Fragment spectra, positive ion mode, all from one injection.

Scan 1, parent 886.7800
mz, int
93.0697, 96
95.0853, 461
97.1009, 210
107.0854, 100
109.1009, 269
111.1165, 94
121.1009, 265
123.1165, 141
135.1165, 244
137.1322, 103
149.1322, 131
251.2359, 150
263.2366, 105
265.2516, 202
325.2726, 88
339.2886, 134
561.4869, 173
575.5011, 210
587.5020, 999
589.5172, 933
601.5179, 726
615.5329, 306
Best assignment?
Lipid: TG 53:4 (C56H100O6, [M+NH4]+). Sum composition; the individual chains are not resolved. Elutes at 70.6 min.

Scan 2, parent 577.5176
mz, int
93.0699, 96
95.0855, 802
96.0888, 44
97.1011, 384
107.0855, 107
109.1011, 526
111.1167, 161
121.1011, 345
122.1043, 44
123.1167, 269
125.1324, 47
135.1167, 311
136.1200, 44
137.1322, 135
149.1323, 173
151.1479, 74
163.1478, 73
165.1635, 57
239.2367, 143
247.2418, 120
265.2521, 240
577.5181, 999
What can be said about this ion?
Main product ions: 109.1011 C8H13+, 97.1011 C7H13+, 95.0855 C7H11+. Ion formula C37H69O4+; adduct and structure open. Class: Glycerolipids. Estimated probability 1.00. Elutes at 70.8 min.

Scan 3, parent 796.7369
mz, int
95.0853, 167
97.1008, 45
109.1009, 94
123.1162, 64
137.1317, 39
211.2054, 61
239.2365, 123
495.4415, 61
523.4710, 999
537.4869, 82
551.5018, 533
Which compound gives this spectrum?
Fragments: 551.5018 C35H67O4+, 523.4710 C33H63O4+, 239.2365 C16H31O+, 95.0853 C7H11+. Lipid: TG 46:0 (C49H94O6, [M+NH4]+). Elutes at 70.9 min.

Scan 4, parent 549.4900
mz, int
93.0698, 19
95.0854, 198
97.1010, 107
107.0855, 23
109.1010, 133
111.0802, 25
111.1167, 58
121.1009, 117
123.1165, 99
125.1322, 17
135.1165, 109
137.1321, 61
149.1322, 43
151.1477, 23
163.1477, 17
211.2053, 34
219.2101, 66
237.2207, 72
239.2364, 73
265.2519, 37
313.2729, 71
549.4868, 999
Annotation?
Fragment formulas: 121.1009 C9H13+, 109.1010 C8H13+, 95.0854 C7H11+. Ion C35H65O4+, likely [M+H-H2O]+ of C35H66O5; structure open. Class: Glycerolipids. Estimated probability 0.91. Elutes at 71.0 min.

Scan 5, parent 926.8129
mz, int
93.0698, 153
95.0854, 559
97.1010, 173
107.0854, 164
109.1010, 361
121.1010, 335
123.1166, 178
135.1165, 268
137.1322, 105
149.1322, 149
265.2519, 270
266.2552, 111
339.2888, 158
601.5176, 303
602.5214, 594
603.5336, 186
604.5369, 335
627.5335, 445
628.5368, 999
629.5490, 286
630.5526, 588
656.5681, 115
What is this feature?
Fragment formulas: 629.5490 C41H73O4+, 627.5335 C41H71O4+, 601.5176 C39H69O4+, 121.1010 C9H13+, 109.1010 C8H13+, 95.0854 C7H11+. Lipid: TG 56:5 (C59H104O6, [M+NH4]+). Only the total of carbons and double bonds is known. Elutes at 71.1 min.

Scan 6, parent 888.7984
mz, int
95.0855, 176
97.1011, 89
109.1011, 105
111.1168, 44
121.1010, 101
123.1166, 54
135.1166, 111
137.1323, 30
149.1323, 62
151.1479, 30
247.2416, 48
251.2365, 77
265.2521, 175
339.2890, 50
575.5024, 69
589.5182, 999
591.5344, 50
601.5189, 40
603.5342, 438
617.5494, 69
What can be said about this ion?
Fragment formulas: 603.5342 C39H71O4+, 589.5182 C38H69O4+, 265.2521 C18H33O+, 135.1166 C10H15+, 109.1011 C8H13+, 95.0855 C7H11+. Level 3: TG 53:3 | C56H102O6 | [M+NH4]+. Elutes at 71.1 min.

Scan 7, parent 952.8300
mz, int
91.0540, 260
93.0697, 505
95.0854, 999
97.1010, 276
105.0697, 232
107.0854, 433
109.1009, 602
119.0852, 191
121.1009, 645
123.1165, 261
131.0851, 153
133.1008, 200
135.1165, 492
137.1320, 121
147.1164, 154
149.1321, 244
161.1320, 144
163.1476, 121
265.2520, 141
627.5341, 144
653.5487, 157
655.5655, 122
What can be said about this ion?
Ion C61H110NO6+, likely [M+NH4]+ of C61H106O6; structure open. Estimated probability 0.96. Elutes at 71.2 min.

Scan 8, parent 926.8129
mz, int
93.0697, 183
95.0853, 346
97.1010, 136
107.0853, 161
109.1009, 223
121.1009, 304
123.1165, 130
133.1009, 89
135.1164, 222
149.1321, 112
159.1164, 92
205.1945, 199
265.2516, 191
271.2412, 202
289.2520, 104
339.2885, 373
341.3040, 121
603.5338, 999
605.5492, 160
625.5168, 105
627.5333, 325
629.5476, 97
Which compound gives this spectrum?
Assigned ions: 627.5333 C41H71O4+, 603.5338 C39H71O4+, 339.2885 C21H39O3+, 95.0853 C7H11+. Level 3: TG 56:5 | C59H104O6 | [M+NH4]+. Only the total of carbons and double bonds is known. Elutes at 71.5 min.

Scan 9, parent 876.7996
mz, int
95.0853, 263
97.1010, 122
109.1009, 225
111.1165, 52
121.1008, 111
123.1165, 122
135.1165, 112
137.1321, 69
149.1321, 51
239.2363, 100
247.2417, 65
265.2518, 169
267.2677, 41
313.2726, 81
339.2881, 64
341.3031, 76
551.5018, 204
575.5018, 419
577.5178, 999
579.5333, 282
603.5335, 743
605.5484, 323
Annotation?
Fragments: 605.5484 C39H73O4+, 603.5335 C39H71O4+, 579.5333 C37H71O4+, 577.5178 C37H69O4+, 575.5018 C37H67O4+, 95.0853 C7H11+. Level 3: TG 52:2 | C55H102O6 | [M+NH4]+. Only the total of carbons and double bonds is known. Elutes at 71.8 min.

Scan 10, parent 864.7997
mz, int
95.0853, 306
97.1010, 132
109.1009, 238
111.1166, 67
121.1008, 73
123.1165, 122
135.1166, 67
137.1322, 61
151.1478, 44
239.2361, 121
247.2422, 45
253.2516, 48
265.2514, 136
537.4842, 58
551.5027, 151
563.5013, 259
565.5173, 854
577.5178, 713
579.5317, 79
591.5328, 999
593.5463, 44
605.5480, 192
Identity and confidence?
Peaks explained: 591.5328 C38H71O4+, 577.5178 C37H69O4+, 565.5173 C36H69O4+, 563.5013 C36H67O4+, 109.1009 C8H13+, 95.0853 C7H11+. triacylglycerol; TG 51:1; C54H102O6; [M+NH4]+. Only the total of carbons and double bonds is known. Elutes at 71.8 min.

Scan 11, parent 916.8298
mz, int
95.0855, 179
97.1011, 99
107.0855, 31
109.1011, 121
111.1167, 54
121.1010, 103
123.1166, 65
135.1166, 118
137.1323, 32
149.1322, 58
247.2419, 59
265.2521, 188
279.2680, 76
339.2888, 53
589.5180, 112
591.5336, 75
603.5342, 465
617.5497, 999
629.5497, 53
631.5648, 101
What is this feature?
Fragments: 617.5497 C40H73O4+, 603.5342 C39H71O4+, 265.2521 C18H33O+, 135.1166 C10H15+, 109.1011 C8H13+, 95.0855 C7H11+. triacylglycerol; TG 55:3; C58H106O6; [M+NH4]+. Only the total of carbons and double bonds is known. Elutes at 71.9 min.

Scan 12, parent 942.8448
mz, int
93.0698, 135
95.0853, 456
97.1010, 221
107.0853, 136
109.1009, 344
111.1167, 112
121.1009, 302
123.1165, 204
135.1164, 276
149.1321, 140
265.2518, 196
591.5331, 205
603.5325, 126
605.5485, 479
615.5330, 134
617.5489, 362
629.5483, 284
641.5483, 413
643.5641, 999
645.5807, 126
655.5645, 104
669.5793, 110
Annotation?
Fragments: 643.5641 C42H75O4+, 605.5485 C39H73O4+, 95.0853 C7H11+. triacylglycerol; TG 57:4; C60H108O6; [M+NH4]+. Only the total of carbons and double bonds is known. Elutes at 72.1 min.

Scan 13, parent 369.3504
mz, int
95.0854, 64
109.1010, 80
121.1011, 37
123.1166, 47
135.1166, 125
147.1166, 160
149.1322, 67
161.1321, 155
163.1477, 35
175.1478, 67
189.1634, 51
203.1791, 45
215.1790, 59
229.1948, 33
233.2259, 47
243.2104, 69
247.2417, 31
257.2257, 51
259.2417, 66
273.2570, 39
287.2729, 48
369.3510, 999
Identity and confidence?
Main product ions: 161.1321 C12H17+, 147.1166 C11H15+. Ion formula C27H45+; adduct and structure open. Class: Steroids and steroid derivatives. Estimated probability 1.00. Elutes at 72.2 min.

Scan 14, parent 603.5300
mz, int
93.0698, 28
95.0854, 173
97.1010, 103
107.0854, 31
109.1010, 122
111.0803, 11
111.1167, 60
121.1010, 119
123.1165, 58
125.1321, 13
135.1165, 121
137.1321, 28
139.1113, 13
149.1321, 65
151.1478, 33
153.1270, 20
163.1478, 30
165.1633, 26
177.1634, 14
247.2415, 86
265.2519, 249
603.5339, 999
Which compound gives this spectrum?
Main product ions: 265.2519 C18H33O+, 95.0854 C7H11+. Ion formula C39H71O4+; adduct and structure open. Class: Glycerolipids. Estimated probability 1.00. Elutes at 72.4 min.

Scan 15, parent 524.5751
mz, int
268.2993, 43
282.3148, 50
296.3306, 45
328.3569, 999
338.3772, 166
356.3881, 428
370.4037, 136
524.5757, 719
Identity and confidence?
Fragment formulas: 370.4037 C24H52NO+, 356.3881 C23H50NO+, 338.3772 C23H48N+, 328.3569 C21H46NO+, 296.3306 C20H42N+, 282.3148 C19H40N+. Ion formula C35H74NO+; adduct and structure open. Class: Organonitrogen compounds. Estimated probability 0.98. Elutes at 72.6 min.

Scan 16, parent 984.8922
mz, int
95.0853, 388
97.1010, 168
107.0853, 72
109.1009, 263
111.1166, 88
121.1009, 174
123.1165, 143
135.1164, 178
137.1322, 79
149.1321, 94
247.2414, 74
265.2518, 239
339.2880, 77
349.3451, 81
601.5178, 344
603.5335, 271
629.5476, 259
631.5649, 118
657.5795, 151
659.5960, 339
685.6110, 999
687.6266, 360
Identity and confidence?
Fragment formulas: 685.6110 C45H81O4+, 95.0853 C7H11+. Level 3: TG 60:4 | C63H114O6 | [M+NH4]+. Elutes at 72.9 min.

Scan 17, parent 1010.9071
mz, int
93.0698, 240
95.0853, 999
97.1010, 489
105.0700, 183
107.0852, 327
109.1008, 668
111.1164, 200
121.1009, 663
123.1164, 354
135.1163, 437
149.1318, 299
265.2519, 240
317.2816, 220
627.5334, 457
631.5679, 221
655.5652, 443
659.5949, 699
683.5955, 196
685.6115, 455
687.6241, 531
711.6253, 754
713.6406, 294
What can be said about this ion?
Main product ions: 711.6253 C47H83O4+, 95.0853 C7H11+. triacylglycerol; TG 62:5; C65H116O6; [M+NH4]+. Sum composition; the individual chains are not resolved. Elutes at 73.1 min.

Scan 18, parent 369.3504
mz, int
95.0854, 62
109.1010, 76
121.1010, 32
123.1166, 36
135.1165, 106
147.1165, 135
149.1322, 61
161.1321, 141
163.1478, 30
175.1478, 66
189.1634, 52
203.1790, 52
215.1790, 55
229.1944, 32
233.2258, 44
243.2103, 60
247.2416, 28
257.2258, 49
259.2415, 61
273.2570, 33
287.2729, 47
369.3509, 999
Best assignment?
Peaks explained: 175.1478 C13H19+, 161.1321 C12H17+, 147.1165 C11H15+, 135.1165 C10H15+, 109.1010 C8H13+, 95.0854 C7H11+. Ion formula C27H45+; adduct and structure open. Class: Steroids and steroid derivatives. Estimated probability 1.00. Elutes at 73.3 min.

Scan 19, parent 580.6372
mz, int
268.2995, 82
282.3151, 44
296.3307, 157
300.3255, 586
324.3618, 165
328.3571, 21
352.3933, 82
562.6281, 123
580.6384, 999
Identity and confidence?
Fragments: 562.6281 C39H80N+, 324.3618 C22H46N+, 300.3255 C19H42NO+, 296.3307 C20H42N+. Ion C39H82NO+, likely [M+H]+ of C39H81NO; structure open. Class: Organonitrogen compounds. Estimated probability 0.74. Elutes at 73.3 min.

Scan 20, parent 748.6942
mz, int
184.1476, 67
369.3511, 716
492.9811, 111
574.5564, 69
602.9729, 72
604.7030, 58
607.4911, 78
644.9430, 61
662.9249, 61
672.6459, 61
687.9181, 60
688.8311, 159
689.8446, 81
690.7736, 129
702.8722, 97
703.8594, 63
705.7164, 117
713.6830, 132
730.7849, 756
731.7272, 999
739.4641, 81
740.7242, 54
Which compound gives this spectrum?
Fragments: 672.6459 C48H82N+, 574.5564 C38H72NO2+, 369.3511 C27H45+. cholesteryl ester; CE 24:3; C51H86O2; [M+NH4]+. Double-bond position and branching are not determined. Elutes at 74.5 min.

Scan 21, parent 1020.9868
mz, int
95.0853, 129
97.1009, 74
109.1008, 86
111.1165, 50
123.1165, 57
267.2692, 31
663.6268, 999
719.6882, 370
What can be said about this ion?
[M+NH4]+ of TG 62:0, C65H126O6 (rule-based lipid annotation). Sum composition; the individual chains are not resolved. Elutes at 75.6 min.

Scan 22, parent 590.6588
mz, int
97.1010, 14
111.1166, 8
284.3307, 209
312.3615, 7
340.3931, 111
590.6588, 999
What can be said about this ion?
Ion formula C41H84N+; adduct and structure open. Class: Organonitrogen compounds. Estimated probability 0.94. Elutes at 76.1 min.
Chance of each structure for C41H84N [M]+: [(Z)-docos-13-enyl]-heptadecyl-dimethylazanium, CCCCCCCCC=CCCCCCCCCCCCC[N+](C)(C)CCCCCCCCCCCCCCCCC, p=0.20; none of these, p=0.80

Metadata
Organism: Homo sapiens
Acquired on: LTQ Orbitrap Velos
Study design: Primary human airway epithelial cells were infected with icMERS-CoV or mock-infected and collected over a time course (0 to 48 h) for lipidomics. The design allows comparison of infected versus mock cells at matched time points.
Sample metadata: treatment: mock infection; method: lipidomics, positive mode, LTQ Orbitrap Velos, HSS T3 column; time: 36 h; extract: MPLEx chloroform/methanol, organic phase; material: primary human airway epithelial cells
Title: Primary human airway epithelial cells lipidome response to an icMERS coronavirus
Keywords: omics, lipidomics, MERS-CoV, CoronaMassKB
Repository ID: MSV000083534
